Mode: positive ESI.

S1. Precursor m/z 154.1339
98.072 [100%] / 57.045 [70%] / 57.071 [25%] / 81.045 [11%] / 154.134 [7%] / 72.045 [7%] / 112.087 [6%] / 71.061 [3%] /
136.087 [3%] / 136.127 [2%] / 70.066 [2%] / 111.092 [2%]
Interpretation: Likely formula C8H15N3 ([M+H]+, ion C8H16N3+). Observed at 7.9 min.
Peaks:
- 154.134 C8H16N3+ precursor
- 112.087 C5H10N3+ (loss of C3H6)
- 98.072 C4H8N3+ (loss of C4H8)
- 81.045 C4H5N2+ (loss of C4H11N)
- 57.071 C4H9+ (loss of C4H7N3)
- 57.045 C2H5N2+ (loss of C6H11N)

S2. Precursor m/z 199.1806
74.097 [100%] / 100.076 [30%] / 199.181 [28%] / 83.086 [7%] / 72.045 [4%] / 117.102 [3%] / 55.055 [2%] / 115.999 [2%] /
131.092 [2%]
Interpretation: Likely formula C11H22N2O ([M+H]+, ion C11H23N2O+). Class: Organic carbonic acids and derivatives. Observed at 8.1 min.
Possible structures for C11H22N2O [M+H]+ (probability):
- 0.20 3-cyclohexyl-1,1-diethylurea, CCN(CC)C(=O)NC1CCCCC1
- 0.80 none of these
Peaks:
- 199.181 C11H23N2O+ precursor
- 100.076 C5H10NO+ (loss of C6H13N)
- 83.086 C6H11+
- 74.097 C4H12N+
- 72.045 C3H6NO+

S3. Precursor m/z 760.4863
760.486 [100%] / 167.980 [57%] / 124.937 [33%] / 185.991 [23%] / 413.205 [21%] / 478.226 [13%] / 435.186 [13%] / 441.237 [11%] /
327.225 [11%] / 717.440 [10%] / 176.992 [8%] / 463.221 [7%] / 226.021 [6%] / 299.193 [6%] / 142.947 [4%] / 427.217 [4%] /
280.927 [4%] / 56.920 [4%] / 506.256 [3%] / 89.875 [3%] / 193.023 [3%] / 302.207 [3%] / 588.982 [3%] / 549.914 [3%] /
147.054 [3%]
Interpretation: No confident match or formula. Observed at 8.0 min.

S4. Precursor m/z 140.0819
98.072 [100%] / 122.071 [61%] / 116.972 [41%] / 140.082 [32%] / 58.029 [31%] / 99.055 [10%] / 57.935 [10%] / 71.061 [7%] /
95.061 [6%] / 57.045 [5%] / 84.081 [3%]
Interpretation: Likely formula C6H9N3O ([M+H]+, ion C6H10N3O+). Observed at 7.9 min.
Peaks:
- 140.082 C6H10N3O+ precursor
- 122.071 C6H8N3+ (loss of H2O)
- 99.055 C4H7N2O+ (loss of C2H3N)
- 98.072 C4H8N3+ (loss of C2H2O)
- 95.061 C5H7N2+ (loss of CH3NO)
- 71.061 C3H7N2+ (loss of C3H3NO)
- 58.029 C2H4NO+ (loss of C4H6N2)
- 57.045 C2H5N2+ (loss of C4H5NO)

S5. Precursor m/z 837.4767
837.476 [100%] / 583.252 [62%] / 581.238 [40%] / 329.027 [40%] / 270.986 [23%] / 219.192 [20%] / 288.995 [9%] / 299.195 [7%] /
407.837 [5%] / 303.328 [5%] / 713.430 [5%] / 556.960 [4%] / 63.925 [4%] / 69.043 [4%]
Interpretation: Unknown. Observed at 8.0 min.

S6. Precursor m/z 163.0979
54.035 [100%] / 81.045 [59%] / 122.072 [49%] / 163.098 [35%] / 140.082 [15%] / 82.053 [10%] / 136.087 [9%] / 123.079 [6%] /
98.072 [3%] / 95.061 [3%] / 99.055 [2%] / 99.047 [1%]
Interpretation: The ion is C8H11N4+. Observed at 7.8 min.
Peaks:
- 163.098 C8H11N4+ precursor
- 136.087 C7H10N3+ (loss of HCN)
- 122.072 C6H8N3+ (loss of C2H3N)
- 81.045 C4H5N2+ (loss of C4H6N2)
- 54.035 C3H4N+

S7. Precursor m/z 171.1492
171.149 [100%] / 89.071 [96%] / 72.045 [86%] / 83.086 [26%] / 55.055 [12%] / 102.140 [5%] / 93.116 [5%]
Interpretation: Likely formula C9H18N2O ([M+H]+, ion C9H19N2O+). Observed at 7.9 min.
Possible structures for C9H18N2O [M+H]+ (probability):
- 0.28 3-Cyclohexyl-1,1-dimethylurea, CN(C)C(=O)NC1CCCCC1
- 0.72 none of these
Peaks:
- 171.149 C9H19N2O+ precursor
- 89.071 C3H9N2O+ (loss of C6H10)
- 83.086 C6H11+ (loss of C3H8N2O)
- 72.045 C3H6NO+ (loss of C6H13N)
- 55.055 C4H7+

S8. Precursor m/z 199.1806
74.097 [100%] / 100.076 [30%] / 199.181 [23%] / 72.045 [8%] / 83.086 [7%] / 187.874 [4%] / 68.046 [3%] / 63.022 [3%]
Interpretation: Likely formula C11H22N2O ([M+H]+, ion C11H23N2O+). Class: Organic carbonic acids and derivatives. Observed at 7.9 min.
Possible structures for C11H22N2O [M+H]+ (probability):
- 0.20 3-cyclohexyl-1,1-diethylurea, CCN(CC)C(=O)NC1CCCCC1
- 0.80 none of these
Peaks:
- 199.181 C11H23N2O+ precursor
- 100.076 C5H10NO+ (loss of C6H13N)
- 83.086 C6H11+
- 74.097 C4H12N+
- 72.045 C3H6NO+

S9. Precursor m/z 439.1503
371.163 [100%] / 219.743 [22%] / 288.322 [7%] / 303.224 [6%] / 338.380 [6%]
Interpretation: Not annotated. Observed at 8.1 min.

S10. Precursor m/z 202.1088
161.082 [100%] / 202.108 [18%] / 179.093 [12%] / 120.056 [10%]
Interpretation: The ion is C10H12N5+. Observed at 7.9 min.
Peaks:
- 202.108 C10H12N5+ precursor
- 161.082 C8H9N4+ (loss of C2H3N)
- 120.056 C6H6N3+ (loss of C4H6N2)

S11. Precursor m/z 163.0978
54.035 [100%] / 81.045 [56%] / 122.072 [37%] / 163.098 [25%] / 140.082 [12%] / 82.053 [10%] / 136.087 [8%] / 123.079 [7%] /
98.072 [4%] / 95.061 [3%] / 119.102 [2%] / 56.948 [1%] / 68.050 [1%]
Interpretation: The ion is C8H11N4+. Observed at 7.9 min.
Peaks:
- 163.098 C8H11N4+ precursor
- 136.087 C7H10N3+ (loss of HCN)
- 122.072 C6H8N3+ (loss of C2H3N)
- 81.045 C4H5N2+ (loss of C4H6N2)
- 54.035 C3H4N+

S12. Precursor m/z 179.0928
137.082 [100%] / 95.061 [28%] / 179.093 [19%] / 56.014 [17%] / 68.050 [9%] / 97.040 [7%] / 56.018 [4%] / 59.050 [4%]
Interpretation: The ion is C8H11N4O+. Observed at 8.0 min.
Peaks:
- 179.093 C8H11N4O+ precursor
- 137.082 C6H9N4+ (loss of C2H2O)
- 97.040 C4H5N2O+ (loss of C4H6N2)
- 95.061 C5H7N2+ (loss of C3H4N2O)
- 68.050 C4H6N+
- 56.014 C2H2NO+

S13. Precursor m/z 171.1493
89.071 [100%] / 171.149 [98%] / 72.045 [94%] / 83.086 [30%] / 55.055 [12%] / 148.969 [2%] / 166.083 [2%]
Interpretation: Likely formula C9H18N2O ([M+H]+, ion C9H19N2O+). Observed at 8.1 min.
Possible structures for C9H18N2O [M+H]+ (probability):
- 0.28 3-Cyclohexyl-1,1-dimethylurea, CN(C)C(=O)NC1CCCCC1
- 0.72 none of these
Peaks:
- 171.149 C9H19N2O+ precursor
- 89.071 C3H9N2O+ (loss of C6H10)
- 83.086 C6H11+ (loss of C3H8N2O)
- 72.045 C3H6NO+ (loss of C6H13N)
- 55.055 C4H7+

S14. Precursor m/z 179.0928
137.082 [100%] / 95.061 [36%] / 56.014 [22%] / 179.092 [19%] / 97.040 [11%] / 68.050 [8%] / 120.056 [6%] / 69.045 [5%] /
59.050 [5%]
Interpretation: The ion is C8H11N4O+. Observed at 7.9 min.
Peaks:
- 179.092 C8H11N4O+ precursor
- 137.082 C6H9N4+ (loss of C2H2O)
- 120.056 C6H6N3+ (loss of C2H5NO)
- 97.040 C4H5N2O+ (loss of C4H6N2)
- 95.061 C5H7N2+ (loss of C3H4N2O)
- 69.045 C3H5N2+
- 68.050 C4H6N+
- 59.050 C3H7O+
- 56.014 C2H2NO+

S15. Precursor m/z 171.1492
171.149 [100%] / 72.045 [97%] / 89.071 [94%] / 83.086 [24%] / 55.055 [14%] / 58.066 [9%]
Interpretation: Likely formula C9H18N2O ([M+H]+, ion C9H19N2O+). Observed at 7.9 min.
Possible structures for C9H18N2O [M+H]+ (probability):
- 0.28 3-Cyclohexyl-1,1-dimethylurea, CN(C)C(=O)NC1CCCCC1
- 0.72 none of these
Peaks:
- 171.149 C9H19N2O+ precursor
- 89.071 C3H9N2O+ (loss of C6H10)
- 83.086 C6H11+ (loss of C3H8N2O)
- 72.045 C3H6NO+ (loss of C6H13N)
- 58.066 C3H8N+
- 55.055 C4H7+

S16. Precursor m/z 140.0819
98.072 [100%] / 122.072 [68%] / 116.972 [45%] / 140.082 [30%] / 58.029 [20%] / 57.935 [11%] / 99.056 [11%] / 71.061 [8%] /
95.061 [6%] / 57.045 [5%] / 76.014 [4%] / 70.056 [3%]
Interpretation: Likely formula C6H9N3O ([M+H]+, ion C6H10N3O+). Observed at 7.8 min.
Peaks:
- 140.082 C6H10N3O+ precursor
- 122.072 C6H8N3+ (loss of H2O)
- 99.056 C4H7N2O+ (loss of C2H3N)
- 98.072 C4H8N3+ (loss of C2H2O)
- 95.061 C5H7N2+ (loss of CH3NO)
- 71.061 C3H7N2+ (loss of C3H3NO)
- 58.029 C2H4NO+ (loss of C4H6N2)
- 57.045 C2H5N2+ (loss of C4H5NO)

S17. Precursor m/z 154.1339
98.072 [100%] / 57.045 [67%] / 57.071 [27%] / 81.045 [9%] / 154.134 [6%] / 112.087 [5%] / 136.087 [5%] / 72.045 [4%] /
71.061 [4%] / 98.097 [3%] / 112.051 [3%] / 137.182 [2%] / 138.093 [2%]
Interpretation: Likely formula C8H15N3 ([M+H]+, ion C8H16N3+). Observed at 7.9 min.
Peaks:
- 154.134 C8H16N3+ precursor
- 112.087 C5H10N3+ (loss of C3H6)
- 98.072 C4H8N3+ (loss of C4H8)
- 81.045 C4H5N2+ (loss of C4H11N)
- 57.071 C4H9+ (loss of C4H7N3)
- 57.045 C2H5N2+ (loss of C6H11N)

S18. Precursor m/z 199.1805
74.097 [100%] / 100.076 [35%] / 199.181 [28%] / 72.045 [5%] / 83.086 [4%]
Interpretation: Likely formula C11H22N2O ([M+H]+, ion C11H23N2O+). Class: Organic carbonic acids and derivatives. Observed at 7.8 min.
Possible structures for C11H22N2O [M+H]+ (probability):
- 0.20 3-cyclohexyl-1,1-diethylurea, CCN(CC)C(=O)NC1CCCCC1
- 0.80 none of these
Peaks:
- 199.181 C11H23N2O+ precursor
- 100.076 C5H10NO+ (loss of C6H13N)
- 74.097 C4H12N+
- 72.045 C3H6NO+

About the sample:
Source: Escherichia coli
MS platform: Q Exactive HF
Material: cell extract
Extract: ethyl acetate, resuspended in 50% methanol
Genotype: wild type
Treatment: incubated with E. coli CutA
Strain: BW25113
Data set: V28 4 Cell Extracts of Synechococcus delta cutA and E. coli BW25113 WT after incubation with E. coli CutA
Accession: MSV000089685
